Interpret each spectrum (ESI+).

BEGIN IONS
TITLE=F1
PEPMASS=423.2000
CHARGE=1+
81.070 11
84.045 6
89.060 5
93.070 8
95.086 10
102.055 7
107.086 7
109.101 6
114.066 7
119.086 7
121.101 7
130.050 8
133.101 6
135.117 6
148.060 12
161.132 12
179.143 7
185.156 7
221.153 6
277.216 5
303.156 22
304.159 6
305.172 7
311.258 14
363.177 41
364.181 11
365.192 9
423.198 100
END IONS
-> C20H32NaO8+; most likely C20H32O8 as [M+Na]+. No structure assigned. Retention 290 s.
Peak assignments: m/z 423.198 C20H32NaO8+ (precursor); m/z 365.192 C18H30NaO6+ loss of C2H2O2; m/z 363.177 C18H28NaO6+ loss of C2H4O2; m/z 305.172 C16H26NaO4+ loss of C4H6O4; m/z 303.156 C16H24NaO4+ loss of C4H8O4; m/z 277.216 C18H29O2+ loss of C2H3NaO6; m/z 221.153 C14H21O2+; m/z 179.143 C12H19O+; m/z 161.132 C12H17+; m/z 135.117 C10H15+; m/z 121.101 C9H13+; m/z 119.086 C9H11+; m/z 109.101 C8H13+; m/z 107.086 C8H11+; m/z 95.086 C7H11+; m/z 93.070 C7H9+; m/z 89.060 C4H9O2+; m/z 81.070 C6H9+

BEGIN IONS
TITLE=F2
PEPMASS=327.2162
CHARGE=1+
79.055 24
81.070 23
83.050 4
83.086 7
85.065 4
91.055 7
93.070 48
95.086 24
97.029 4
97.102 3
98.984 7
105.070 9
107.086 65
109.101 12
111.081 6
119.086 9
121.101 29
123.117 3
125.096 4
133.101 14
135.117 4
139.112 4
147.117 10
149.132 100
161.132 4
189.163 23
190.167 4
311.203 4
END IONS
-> C18H31O5+; most likely C18H30O5 as [M+H]+. No structure assigned. Retention 291 s.
Peak assignments: m/z 189.163 C14H21+ loss of C4H10O5; m/z 161.132 C12H17+ loss of C6H14O5; m/z 149.132 C11H17+ loss of C7H14O5; m/z 147.117 C11H15+ loss of C7H16O5; m/z 139.112 C9H15O+ loss of C9H16O4; m/z 135.117 C10H15+ loss of C8H16O5; m/z 125.096 C8H13O+; m/z 121.101 C9H13+; m/z 119.086 C9H11+; m/z 111.081 C7H11O+; m/z 109.101 C8H13+; m/z 107.086 C8H11+; m/z 105.070 C8H9+; m/z 97.029 C5H5O2+; m/z 95.086 C7H11+; m/z 93.070 C7H9+; m/z 91.055 C7H7+; m/z 83.086 C6H11+; m/z 81.070 C6H9+; m/z 79.055 C6H7+

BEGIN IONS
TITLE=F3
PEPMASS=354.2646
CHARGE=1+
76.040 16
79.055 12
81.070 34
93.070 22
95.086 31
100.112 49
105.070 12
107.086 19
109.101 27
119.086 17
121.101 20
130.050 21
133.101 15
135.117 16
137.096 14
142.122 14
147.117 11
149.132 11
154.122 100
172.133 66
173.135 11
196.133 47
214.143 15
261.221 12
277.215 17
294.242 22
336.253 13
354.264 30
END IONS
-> Ion formula C20H36NO4+; adduct and structure open. Retention 292 s.
Peak assignments: m/z 354.264 C20H36NO4+ (precursor); m/z 336.253 C20H34NO3+ loss of H2O; m/z 294.242 C18H32NO2+ loss of C2H4O2; m/z 277.215 C18H29O2+ loss of C2H7NO2; m/z 261.221 C18H29O+ loss of C2H7NO3; m/z 214.143 C11H20NO3+ loss of C9H16O; m/z 196.133 C11H18NO2+ loss of C9H18O2; m/z 172.133 C9H18NO2+ loss of C11H18O2; m/z 154.122 C9H16NO+; m/z 149.132 C11H17+; m/z 147.117 C11H15+; m/z 142.122 C8H16NO+; m/z 137.096 C9H13O+; m/z 135.117 C10H15+; m/z 130.050 C5H8NO3+; m/z 121.101 C9H13+; m/z 119.086 C9H11+; m/z 109.101 C8H13+; m/z 107.086 C8H11+; m/z 105.070 C8H9+; m/z 100.112 C6H14N+; m/z 95.086 C7H11+; m/z 93.070 C7H9+; m/z 81.070 C6H9+; m/z 79.055 C6H7+; m/z 76.040 C2H6NO2+

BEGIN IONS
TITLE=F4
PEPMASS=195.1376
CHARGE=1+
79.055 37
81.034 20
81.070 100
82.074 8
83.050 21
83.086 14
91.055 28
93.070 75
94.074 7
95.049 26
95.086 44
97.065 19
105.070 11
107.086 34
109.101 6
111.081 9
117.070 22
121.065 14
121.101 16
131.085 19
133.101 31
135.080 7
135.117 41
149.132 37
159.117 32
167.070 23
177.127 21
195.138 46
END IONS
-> Ion formula C12H19O2+; adduct and structure open. Retention 292 s.
Peak assignments: m/z 195.138 C12H19O2+ (precursor); m/z 177.127 C12H17O+ loss of H2O; m/z 159.117 C12H15+ loss of 2 H2O; m/z 149.132 C11H17+ loss of CH2O2; m/z 135.117 C10H15+ loss of C2H4O2; m/z 135.080 C9H11O+ loss of C3H8O; m/z 131.085 C10H11+ loss of C2H8O2; m/z 121.101 C9H13+ loss of C3H6O2; m/z 121.065 C8H9O+ loss of C4H10O; m/z 117.070 C9H9+ loss of C3H10O2; m/z 111.081 C7H11O+ loss of C5H8O; m/z 109.101 C8H13+ loss of C4H6O2; m/z 107.086 C8H11+ loss of C4H8O2; m/z 105.070 C8H9+ loss of C4H10O2; m/z 97.065 C6H9O+ loss of C6H10O; m/z 95.086 C7H11+ loss of C5H8O2; m/z 95.049 C6H7O+ loss of C6H12O; m/z 93.070 C7H9+ loss of C5H10O2; m/z 91.055 C7H7+ loss of C5H12O2; m/z 83.086 C6H11+ loss of C6H8O2; m/z 83.050 C5H7O+ loss of C7H12O; m/z 81.070 C6H9+ loss of C6H10O2; m/z 81.034 C5H5O+ loss of C7H14O; m/z 79.055 C6H7+ loss of C6H12O2

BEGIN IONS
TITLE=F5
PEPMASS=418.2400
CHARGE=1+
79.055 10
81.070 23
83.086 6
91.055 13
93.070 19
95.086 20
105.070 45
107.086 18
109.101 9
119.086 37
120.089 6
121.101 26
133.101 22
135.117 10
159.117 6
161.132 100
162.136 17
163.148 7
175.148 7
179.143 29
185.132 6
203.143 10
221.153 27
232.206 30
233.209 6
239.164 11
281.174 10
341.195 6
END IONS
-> Ion formula C20H36NO8+; adduct and structure open. Class: Carboxylic acids and derivatives. Retention 295 s.
Peak assignments: m/z 341.195 C18H29O6+ loss of C2H7NO2; m/z 281.174 C16H25O4+ loss of C4H11NO4; m/z 239.164 C14H23O3+ loss of C6H13NO5; m/z 232.206 C16H26N+ loss of C4H10O8; m/z 221.153 C14H21O2+ loss of C6H15NO6; m/z 203.143 C14H19O+; m/z 185.132 C14H17+; m/z 179.143 C12H19O+; m/z 175.148 C13H19+; m/z 163.148 C12H19+; m/z 161.132 C12H17+; m/z 159.117 C12H15+; m/z 135.117 C10H15+; m/z 121.101 C9H13+; m/z 119.086 C9H11+; m/z 109.101 C8H13+; m/z 107.086 C8H11+; m/z 105.070 C8H9+; m/z 95.086 C7H11+; m/z 93.070 C7H9+; m/z 91.055 C7H7+; m/z 83.086 C6H11+; m/z 81.070 C6H9+; m/z 79.055 C6H7+

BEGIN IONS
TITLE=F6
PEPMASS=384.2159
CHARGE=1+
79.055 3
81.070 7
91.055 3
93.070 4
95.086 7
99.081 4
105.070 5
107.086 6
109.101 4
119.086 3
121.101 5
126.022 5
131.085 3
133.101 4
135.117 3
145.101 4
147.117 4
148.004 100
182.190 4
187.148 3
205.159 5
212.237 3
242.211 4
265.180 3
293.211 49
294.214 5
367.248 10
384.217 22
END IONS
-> Formula C23H29NO4 ([M+H]+), rings plus double bonds: 10. No structure assigned. Retention 295 s.
Peak assignments: m/z 384.217 C23H30NO4+ (precursor); m/z 205.159 C14H21O+ loss of C9H9NO3; m/z 121.101 C9H13+; m/z 109.101 C8H13+; m/z 107.086 C8H11+; m/z 105.070 C8H9+; m/z 95.086 C7H11+; m/z 93.070 C7H9+; m/z 81.070 C6H9+

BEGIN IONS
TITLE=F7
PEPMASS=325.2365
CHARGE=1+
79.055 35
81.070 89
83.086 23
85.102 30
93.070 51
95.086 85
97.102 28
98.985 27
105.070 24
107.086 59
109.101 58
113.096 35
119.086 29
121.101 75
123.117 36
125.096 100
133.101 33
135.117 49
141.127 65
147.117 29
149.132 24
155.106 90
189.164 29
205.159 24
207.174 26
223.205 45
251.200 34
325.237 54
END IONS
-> Ion formula C19H33O4+; adduct and structure open. Retention 295 s.
Peak assignments: m/z 325.237 C19H33O4+ (precursor); m/z 251.200 C16H27O2+ loss of C3H6O2; m/z 223.205 C15H27O+ loss of C4H6O3; m/z 207.174 C14H23O+ loss of C5H10O3; m/z 205.159 C14H21O+ loss of C5H12O3; m/z 189.164 C14H21+ loss of C5H12O4; m/z 155.106 C9H15O2+ loss of C10H18O2; m/z 149.132 C11H17+ loss of C8H16O4; m/z 147.117 C11H15+ loss of C8H18O4; m/z 141.127 C9H17O+ loss of C10H16O3; m/z 135.117 C10H15+ loss of C9H18O4; m/z 125.096 C8H13O+; m/z 123.117 C9H15+; m/z 121.101 C9H13+; m/z 119.086 C9H11+; m/z 113.096 C7H13O+; m/z 109.101 C8H13+; m/z 107.086 C8H11+; m/z 105.070 C8H9+; m/z 97.102 C7H13+; m/z 95.086 C7H11+; m/z 93.070 C7H9+; m/z 85.102 C6H13+; m/z 83.086 C6H11+; m/z 81.070 C6H9+; m/z 79.055 C6H7+

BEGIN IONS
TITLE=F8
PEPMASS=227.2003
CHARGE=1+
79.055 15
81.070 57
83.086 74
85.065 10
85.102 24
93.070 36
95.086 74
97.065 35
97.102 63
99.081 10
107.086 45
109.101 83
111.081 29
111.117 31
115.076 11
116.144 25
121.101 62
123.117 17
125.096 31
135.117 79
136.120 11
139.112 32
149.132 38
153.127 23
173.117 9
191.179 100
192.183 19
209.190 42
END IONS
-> C14H27O2+; most likely C14H26O2 as [M+H]+. No structure assigned. Retention 295 s.
Possible structures (probability): 17% delta-Tetradecalactone, CCCCCCCCCC1CCCC(=O)O1 as [M+H]+; 7% gamma-Tetradecalactone, CCCCCCCCCCC1CCC(=O)O1 as [M+H]+; 6% hydroxytetradecanoate, CCCCCCCCCCCC(O)CC(=O)O as [M+H-H2O]+; 70% none of these
Peak assignments: m/z 209.190 C14H25O+ loss of H2O; m/z 191.179 C14H23+ loss of 2 H2O; m/z 153.127 C10H17O+ loss of C4H10O; m/z 149.132 C11H17+ loss of C3H10O2; m/z 139.112 C9H15O+ loss of C5H12O; m/z 125.096 C8H13O+ loss of C6H14O; m/z 123.117 C9H15+ loss of C5H12O2; m/z 121.101 C9H13+ loss of C5H14O2; m/z 115.076 C6H11O2+ loss of C8H16; m/z 111.117 C8H15+ loss of C6H12O2; m/z 111.081 C7H11O+ loss of C7H16O; m/z 109.101 C8H13+ loss of C6H14O2; m/z 107.086 C8H11+ loss of C6H16O2; m/z 99.081 C6H11O+ loss of C8H16O; m/z 97.102 C7H13+ loss of C7H14O2; m/z 97.065 C6H9O+ loss of C8H18O; m/z 95.086 C7H11+ loss of C7H16O2; m/z 93.070 C7H9+ loss of C7H18O2; m/z 85.102 C6H13+ loss of C8H14O2; m/z 85.065 C5H9O+ loss of C9H18O; m/z 83.086 C6H11+ loss of C8H16O2; m/z 81.070 C6H9+ loss of C8H18O2; m/z 79.055 C6H7+ loss of C8H20O2

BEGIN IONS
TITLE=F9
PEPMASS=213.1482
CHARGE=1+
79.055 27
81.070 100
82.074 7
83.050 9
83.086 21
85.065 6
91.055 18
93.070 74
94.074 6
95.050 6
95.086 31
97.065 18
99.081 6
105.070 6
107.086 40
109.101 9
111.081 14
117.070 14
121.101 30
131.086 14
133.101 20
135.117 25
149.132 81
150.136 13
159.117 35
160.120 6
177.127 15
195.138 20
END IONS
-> Ion formula C12H21O3+; adduct and structure open. Retention 296 s.
Peak assignments: m/z 195.138 C12H19O2+ loss of H2O; m/z 177.127 C12H17O+ loss of 2 H2O; m/z 159.117 C12H15+ loss of 3 H2O; m/z 149.132 C11H17+ loss of CH2O2 + H2O; m/z 135.117 C10H15+ loss of C2H6O3; m/z 131.086 C10H11+ loss of C2H10O3; m/z 121.101 C9H13+ loss of C3H8O3; m/z 117.070 C9H9+ loss of C3H12O3; m/z 111.081 C7H11O+ loss of C5H10O2; m/z 109.101 C8H13+ loss of C4H8O3; m/z 107.086 C8H11+ loss of C4H10O3; m/z 105.070 C8H9+ loss of C4H12O3; m/z 99.081 C6H11O+ loss of C6H10O2; m/z 97.065 C6H9O+ loss of C6H12O2; m/z 95.086 C7H11+ loss of C5H10O3; m/z 95.050 C6H7O+ loss of C6H14O2; m/z 93.070 C7H9+ loss of C5H12O3; m/z 91.055 C7H7+ loss of C5H14O3; m/z 85.065 C5H9O+ loss of C7H12O2; m/z 83.086 C6H11+ loss of C6H10O3; m/z 83.050 C5H7O+ loss of C7H14O2; m/z 81.070 C6H9+ loss of C6H12O3; m/z 79.055 C6H7+ loss of C6H14O3

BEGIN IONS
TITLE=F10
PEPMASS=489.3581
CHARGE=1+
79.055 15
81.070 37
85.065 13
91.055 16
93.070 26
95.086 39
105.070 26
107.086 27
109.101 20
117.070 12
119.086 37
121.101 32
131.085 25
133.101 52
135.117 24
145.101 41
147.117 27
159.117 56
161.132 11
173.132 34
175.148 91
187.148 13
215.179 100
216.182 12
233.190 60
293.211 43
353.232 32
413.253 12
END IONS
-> Ion formula C30H49O5+; adduct and structure open. Retention 297 s.
Peak assignments: m/z 353.232 C20H33O5+ loss of C10H16; m/z 293.211 C18H29O3+ loss of C12H20O2; m/z 233.190 C16H25O+; m/z 215.179 C16H23+; m/z 187.148 C14H19+; m/z 175.148 C13H19+; m/z 173.132 C13H17+; m/z 161.132 C12H17+; m/z 159.117 C12H15+; m/z 147.117 C11H15+; m/z 145.101 C11H13+; m/z 135.117 C10H15+; m/z 131.085 C10H11+; m/z 121.101 C9H13+; m/z 119.086 C9H11+; m/z 117.070 C9H9+; m/z 109.101 C8H13+; m/z 107.086 C8H11+; m/z 105.070 C8H9+; m/z 95.086 C7H11+; m/z 93.070 C7H9+; m/z 91.055 C7H7+; m/z 85.065 C5H9O+; m/z 81.070 C6H9+; m/z 79.055 C6H7+

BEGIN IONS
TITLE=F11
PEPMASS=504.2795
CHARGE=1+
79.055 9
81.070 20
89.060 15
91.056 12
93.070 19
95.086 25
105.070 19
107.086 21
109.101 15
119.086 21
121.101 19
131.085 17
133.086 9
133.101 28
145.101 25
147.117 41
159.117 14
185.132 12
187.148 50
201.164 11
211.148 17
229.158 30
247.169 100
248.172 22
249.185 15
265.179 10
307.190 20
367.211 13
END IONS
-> C24H42NO10+; most likely C24H38O10 as [M+NH4]+. No structure assigned. Retention 297 s.
Peak assignments: m/z 367.211 C20H31O6+ loss of C4H11NO4; m/z 307.190 C18H27O4+ loss of C6H15NO6; m/z 265.179 C16H25O3+; m/z 249.185 C16H25O2+; m/z 247.169 C16H23O2+; m/z 229.158 C16H21O+; m/z 211.148 C16H19+; m/z 201.164 C15H21+; m/z 187.148 C14H19+; m/z 185.132 C14H17+; m/z 159.117 C12H15+; m/z 147.117 C11H15+; m/z 145.101 C11H13+; m/z 131.085 C10H11+; m/z 121.101 C9H13+; m/z 119.086 C9H11+; m/z 109.101 C8H13+; m/z 107.086 C8H11+; m/z 105.070 C8H9+; m/z 95.086 C7H11+; m/z 93.070 C7H9+; m/z 89.060 C4H9O2+; m/z 81.070 C6H9+; m/z 79.055 C6H7+

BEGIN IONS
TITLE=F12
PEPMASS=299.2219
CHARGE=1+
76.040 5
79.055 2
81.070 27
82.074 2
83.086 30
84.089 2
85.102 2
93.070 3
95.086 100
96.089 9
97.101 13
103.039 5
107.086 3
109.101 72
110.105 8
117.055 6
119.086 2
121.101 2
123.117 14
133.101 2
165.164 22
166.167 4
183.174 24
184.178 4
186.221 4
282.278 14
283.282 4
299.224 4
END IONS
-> Ion formula C17H31O4+; adduct and structure open. Retention 298 s.
Peak assignments: m/z 299.224 C17H31O4+ (precursor); m/z 183.174 C12H23O+ loss of C5H8O3; m/z 165.164 C12H21+ loss of C5H10O4; m/z 123.117 C9H15+ loss of C8H16O4; m/z 117.055 C5H9O3+ loss of C12H22O; m/z 109.101 C8H13+ loss of C9H18O4; m/z 103.039 C4H7O3+ loss of C13H24O; m/z 97.101 C7H13+; m/z 95.086 C7H11+; m/z 83.086 C6H11+; m/z 81.070 C6H9+

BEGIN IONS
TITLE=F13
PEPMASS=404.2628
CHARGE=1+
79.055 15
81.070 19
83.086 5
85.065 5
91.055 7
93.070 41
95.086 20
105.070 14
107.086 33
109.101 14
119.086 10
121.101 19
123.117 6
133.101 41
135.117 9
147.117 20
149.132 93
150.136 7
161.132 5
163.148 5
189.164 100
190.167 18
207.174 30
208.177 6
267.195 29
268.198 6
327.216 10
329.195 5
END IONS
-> C20H38NO7+; most likely C20H34O7 as [M+NH4]+. No structure assigned. Retention 299 s.
Peak assignments: m/z 329.195 C17H29O6+ loss of C3H9NO; m/z 327.216 C18H31O5+ loss of C2H7NO2; m/z 267.195 C16H27O3+ loss of C4H11NO4; m/z 207.174 C14H23O+ loss of C6H15NO6; m/z 189.164 C14H21+; m/z 163.148 C12H19+; m/z 161.132 C12H17+; m/z 149.132 C11H17+; m/z 147.117 C11H15+; m/z 135.117 C10H15+; m/z 123.117 C9H15+; m/z 121.101 C9H13+; m/z 119.086 C9H11+; m/z 109.101 C8H13+; m/z 107.086 C8H11+; m/z 105.070 C8H9+; m/z 95.086 C7H11+; m/z 93.070 C7H9+; m/z 91.055 C7H7+; m/z 85.065 C5H9O+; m/z 83.086 C6H11+; m/z 81.070 C6H9+; m/z 79.055 C6H7+

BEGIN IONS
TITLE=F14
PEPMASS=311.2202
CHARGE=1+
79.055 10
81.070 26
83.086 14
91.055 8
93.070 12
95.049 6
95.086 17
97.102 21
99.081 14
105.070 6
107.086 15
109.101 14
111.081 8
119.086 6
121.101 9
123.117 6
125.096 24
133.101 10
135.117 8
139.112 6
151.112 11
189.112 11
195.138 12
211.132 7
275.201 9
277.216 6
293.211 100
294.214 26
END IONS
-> Ion formula C18H31O4+; adduct and structure open. Retention 299 s.
Peak assignments: m/z 293.211 C18H29O3+ loss of H2O; m/z 275.201 C18H27O2+ loss of 2 H2O; m/z 211.132 C12H19O3+ loss of C6H12O; m/z 195.138 C12H19O2+ loss of C6H12O2; m/z 189.112 C9H17O4+ loss of C9H14; m/z 151.112 C10H15O+ loss of C8H16O3; m/z 139.112 C9H15O+ loss of C9H16O3; m/z 135.117 C10H15+ loss of C8H16O4; m/z 125.096 C8H13O+ loss of C10H18O3; m/z 123.117 C9H15+ loss of C9H16O4; m/z 121.101 C9H13+ loss of C9H18O4; m/z 119.086 C9H11+ loss of C9H20O4; m/z 111.081 C7H11O+; m/z 109.101 C8H13+; m/z 107.086 C8H11+; m/z 105.070 C8H9+; m/z 99.081 C6H11O+; m/z 97.102 C7H13+; m/z 95.086 C7H11+; m/z 95.049 C6H7O+; m/z 93.070 C7H9+; m/z 91.055 C7H7+; m/z 83.086 C6H11+; m/z 81.070 C6H9+; m/z 79.055 C6H7+

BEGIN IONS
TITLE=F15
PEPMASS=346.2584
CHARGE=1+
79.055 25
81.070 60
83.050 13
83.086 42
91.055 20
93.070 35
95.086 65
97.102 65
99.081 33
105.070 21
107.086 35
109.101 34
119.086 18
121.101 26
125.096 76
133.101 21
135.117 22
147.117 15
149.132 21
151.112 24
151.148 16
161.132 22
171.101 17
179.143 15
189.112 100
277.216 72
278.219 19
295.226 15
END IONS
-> Ion formula C18H36NO5+; adduct and structure open. Retention 300 s.
Peak assignments: m/z 189.112 C9H17O4+ loss of C9H19NO; m/z 179.143 C12H19O+ loss of C6H17NO4; m/z 171.101 C9H15O3+ loss of C9H21NO2; m/z 161.132 C12H17+ loss of C6H19NO5; m/z 151.148 C11H19+ loss of C7H17NO5; m/z 151.112 C10H15O+ loss of C8H21NO4; m/z 149.132 C11H17+ loss of C7H19NO5; m/z 147.117 C11H15+ loss of C7H21NO5; m/z 135.117 C10H15+; m/z 125.096 C8H13O+; m/z 121.101 C9H13+; m/z 119.086 C9H11+; m/z 109.101 C8H13+; m/z 107.086 C8H11+; m/z 105.070 C8H9+; m/z 99.081 C6H11O+; m/z 97.102 C7H13+; m/z 95.086 C7H11+; m/z 93.070 C7H9+; m/z 91.055 C7H7+; m/z 83.086 C6H11+; m/z 83.050 C5H7O+; m/z 81.070 C6H9+; m/z 79.055 C6H7+

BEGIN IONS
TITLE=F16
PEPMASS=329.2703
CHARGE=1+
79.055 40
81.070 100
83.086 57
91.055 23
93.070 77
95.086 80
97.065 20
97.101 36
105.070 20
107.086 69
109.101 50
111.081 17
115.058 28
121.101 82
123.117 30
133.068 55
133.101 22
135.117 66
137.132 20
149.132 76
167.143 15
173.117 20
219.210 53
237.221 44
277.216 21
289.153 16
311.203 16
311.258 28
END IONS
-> C19H37O4+; most likely C19H36O4 as [M+H]+. No structure assigned. Class: Glycerolipids. Retention 300 s.
Peak assignments: m/z 311.258 C19H35O3+ loss of H2O; m/z 277.216 C18H29O2+ loss of CH8O2; m/z 237.221 C16H29O+ loss of C3H8O3; m/z 219.210 C16H27+ loss of C3H10O4; m/z 173.117 C9H17O3+ loss of C10H20O; m/z 167.143 C11H19O+ loss of C8H18O3; m/z 149.132 C11H17+ loss of C8H20O4; m/z 137.132 C10H17+ loss of C9H20O4; m/z 135.117 C10H15+ loss of C9H22O4; m/z 123.117 C9H15+; m/z 121.101 C9H13+; m/z 111.081 C7H11O+; m/z 109.101 C8H13+; m/z 107.086 C8H11+; m/z 105.070 C8H9+; m/z 97.101 C7H13+; m/z 97.065 C6H9O+; m/z 95.086 C7H11+; m/z 93.070 C7H9+; m/z 91.055 C7H7+; m/z 83.086 C6H11+; m/z 81.070 C6H9+; m/z 79.055 C6H7+

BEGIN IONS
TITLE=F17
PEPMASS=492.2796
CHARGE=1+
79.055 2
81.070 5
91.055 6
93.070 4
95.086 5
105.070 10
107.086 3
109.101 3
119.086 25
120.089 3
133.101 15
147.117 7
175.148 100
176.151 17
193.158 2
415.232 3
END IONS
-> C23H42NO10+; most likely C23H38O10 as [M+NH4]+. No structure assigned. Class: Carboxylic acids and derivatives. Retention 300 s.
Peak assignments: m/z 175.148 C13H19+; m/z 147.117 C11H15+; m/z 119.086 C9H11+; m/z 105.070 C8H9+; m/z 95.086 C7H11+; m/z 91.055 C7H7+; m/z 81.070 C6H9+

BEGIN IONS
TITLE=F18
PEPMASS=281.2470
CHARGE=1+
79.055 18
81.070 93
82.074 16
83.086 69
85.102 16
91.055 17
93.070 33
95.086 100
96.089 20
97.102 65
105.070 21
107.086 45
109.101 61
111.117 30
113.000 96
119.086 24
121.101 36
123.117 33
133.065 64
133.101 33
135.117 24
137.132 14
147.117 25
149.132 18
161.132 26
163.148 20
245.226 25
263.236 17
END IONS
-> Ion formula C18H33O2+; adduct and structure open. Class: Fatty Acyls. Retention 300 s.
Peak assignments: m/z 263.236 C18H31O+ loss of H2O; m/z 245.226 C18H29+ loss of 2 H2O; m/z 163.148 C12H19+ loss of C6H14O2; m/z 149.132 C11H17+ loss of C7H16O2; m/z 147.117 C11H15+ loss of C7H18O2; m/z 137.132 C10H17+ loss of C8H16O2; m/z 135.117 C10H15+ loss of C8H18O2; m/z 123.117 C9H15+ loss of C9H18O2; m/z 121.101 C9H13+ loss of C9H20O2; m/z 119.086 C9H11+ loss of C9H22O2; m/z 111.117 C8H15+ loss of C10H18O2; m/z 109.101 C8H13+ loss of C10H20O2; m/z 107.086 C8H11+ loss of C10H22O2; m/z 105.070 C8H9+ loss of C10H24O2; m/z 97.102 C7H13+ loss of C11H20O2; m/z 95.086 C7H11+ loss of C11H22O2; m/z 93.070 C7H9+ loss of C11H24O2; m/z 91.055 C7H7+ loss of C11H26O2; m/z 85.102 C6H13+ loss of C12H20O2; m/z 83.086 C6H11+ loss of C12H22O2; m/z 81.070 C6H9+; m/z 79.055 C6H7+

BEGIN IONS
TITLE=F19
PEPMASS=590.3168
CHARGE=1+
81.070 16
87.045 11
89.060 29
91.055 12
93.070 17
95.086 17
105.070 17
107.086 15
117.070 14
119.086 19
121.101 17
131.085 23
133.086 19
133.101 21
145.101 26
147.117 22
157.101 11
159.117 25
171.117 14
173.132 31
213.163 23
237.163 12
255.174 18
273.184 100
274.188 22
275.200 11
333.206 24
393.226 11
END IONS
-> C28H48NO12+; most likely C28H44O12 as [M+NH4]+. No structure assigned. Retention 301 s.
Peak assignments: m/z 393.226 C22H33O6+ loss of C6H15NO6; m/z 333.206 C20H29O4+; m/z 275.200 C18H27O2+; m/z 273.184 C18H25O2+; m/z 255.174 C18H23O+; m/z 237.163 C18H21+; m/z 213.163 C16H21+; m/z 173.132 C13H17+; m/z 171.117 C13H15+; m/z 159.117 C12H15+; m/z 157.101 C12H13+; m/z 147.117 C11H15+; m/z 145.101 C11H13+; m/z 131.085 C10H11+; m/z 121.101 C9H13+; m/z 119.086 C9H11+; m/z 117.070 C9H9+; m/z 107.086 C8H11+; m/z 105.070 C8H9+; m/z 95.086 C7H11+; m/z 93.070 C7H9+; m/z 91.055 C7H7+; m/z 89.060 C4H9O2+; m/z 87.045 C4H7O2+; m/z 81.070 C6H9+

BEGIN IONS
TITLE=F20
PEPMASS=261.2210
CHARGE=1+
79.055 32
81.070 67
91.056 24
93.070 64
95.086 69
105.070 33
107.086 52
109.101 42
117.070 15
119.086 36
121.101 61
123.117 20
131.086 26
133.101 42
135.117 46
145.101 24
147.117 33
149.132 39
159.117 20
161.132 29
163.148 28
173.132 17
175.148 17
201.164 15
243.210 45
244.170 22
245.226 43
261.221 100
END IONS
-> Ion formula C18H29O+; adduct and structure open. Retention 302 s.
Peak assignments: m/z 261.221 C18H29O+ (precursor); m/z 243.210 C18H27+ loss of H2O; m/z 201.164 C15H21+ loss of C3H8O; m/z 175.148 C13H19+ loss of C5H10O; m/z 173.132 C13H17+ loss of C5H12O; m/z 163.148 C12H19+ loss of C6H10O; m/z 161.132 C12H17+ loss of C6H12O; m/z 159.117 C12H15+ loss of C6H14O; m/z 149.132 C11H17+ loss of C7H12O; m/z 147.117 C11H15+ loss of C7H14O; m/z 145.101 C11H13+ loss of C7H16O; m/z 135.117 C10H15+ loss of C8H14O; m/z 131.086 C10H11+ loss of C8H18O; m/z 123.117 C9H15+ loss of C9H14O; m/z 121.101 C9H13+ loss of C9H16O; m/z 119.086 C9H11+ loss of C9H18O; m/z 117.070 C9H9+ loss of C9H20O; m/z 109.101 C8H13+ loss of C10H16O; m/z 107.086 C8H11+ loss of C10H18O; m/z 105.070 C8H9+ loss of C10H20O; m/z 95.086 C7H11+ loss of C11H18O; m/z 93.070 C7H9+ loss of C11H20O; m/z 81.070 C6H9+ loss of C12H20O; m/z 79.055 C6H7+ loss of C12H22O

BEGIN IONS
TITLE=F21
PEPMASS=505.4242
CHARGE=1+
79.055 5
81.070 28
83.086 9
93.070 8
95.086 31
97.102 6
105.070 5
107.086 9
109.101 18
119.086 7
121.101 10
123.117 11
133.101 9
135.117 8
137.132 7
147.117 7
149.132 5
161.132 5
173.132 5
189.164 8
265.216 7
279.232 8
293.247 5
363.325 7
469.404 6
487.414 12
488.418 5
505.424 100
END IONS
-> Ion formula C32H57O4+; adduct and structure open. Retention 303 s.
Peak assignments: m/z 505.424 C32H57O4+ (precursor); m/z 487.414 C32H55O3+ loss of H2O; m/z 469.404 C32H53O2+ loss of 2 H2O; m/z 363.325 C24H43O2+ loss of C8H14O2; m/z 293.247 C19H33O2+; m/z 279.232 C18H31O2+; m/z 265.216 C17H29O2+; m/z 189.164 C14H21+; m/z 173.132 C13H17+; m/z 161.132 C12H17+; m/z 149.132 C11H17+; m/z 147.117 C11H15+; m/z 137.132 C10H17+; m/z 135.117 C10H15+; m/z 123.117 C9H15+; m/z 121.101 C9H13+; m/z 119.086 C9H11+; m/z 109.101 C8H13+; m/z 107.086 C8H11+; m/z 105.070 C8H9+; m/z 97.102 C7H13+; m/z 95.086 C7H11+; m/z 93.070 C7H9+; m/z 83.086 C6H11+; m/z 81.070 C6H9+; m/z 79.055 C6H7+

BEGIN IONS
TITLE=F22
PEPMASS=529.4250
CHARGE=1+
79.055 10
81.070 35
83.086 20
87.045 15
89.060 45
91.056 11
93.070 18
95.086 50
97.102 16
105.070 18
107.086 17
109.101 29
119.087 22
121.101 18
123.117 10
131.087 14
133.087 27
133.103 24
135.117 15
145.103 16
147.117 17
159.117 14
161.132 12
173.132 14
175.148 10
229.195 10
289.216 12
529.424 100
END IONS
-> Ion formula C34H57O4+; adduct and structure open. Retention 304 s.
Peak assignments: m/z 529.424 C34H57O4+ (precursor); m/z 289.216 C19H29O2+; m/z 229.195 C17H25+; m/z 175.148 C13H19+; m/z 173.132 C13H17+; m/z 161.132 C12H17+; m/z 159.117 C12H15+; m/z 147.117 C11H15+; m/z 135.117 C10H15+; m/z 123.117 C9H15+; m/z 121.101 C9H13+; m/z 109.101 C8H13+; m/z 107.086 C8H11+; m/z 105.070 C8H9+; m/z 97.102 C7H13+; m/z 95.086 C7H11+; m/z 93.070 C7H9+; m/z 87.045 C4H7O2+; m/z 83.086 C6H11+; m/z 81.070 C6H9+; m/z 79.055 C6H7+

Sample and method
Source: Homo sapiens
Acquired on: Q Exactive
Study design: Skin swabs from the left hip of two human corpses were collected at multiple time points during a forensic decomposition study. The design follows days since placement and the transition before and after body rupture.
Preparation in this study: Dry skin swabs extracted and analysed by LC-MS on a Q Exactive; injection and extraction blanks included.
Material: skin swab, left hip (dry swab)
Time: 10 days since placement
Clinical group: post rupture
Title: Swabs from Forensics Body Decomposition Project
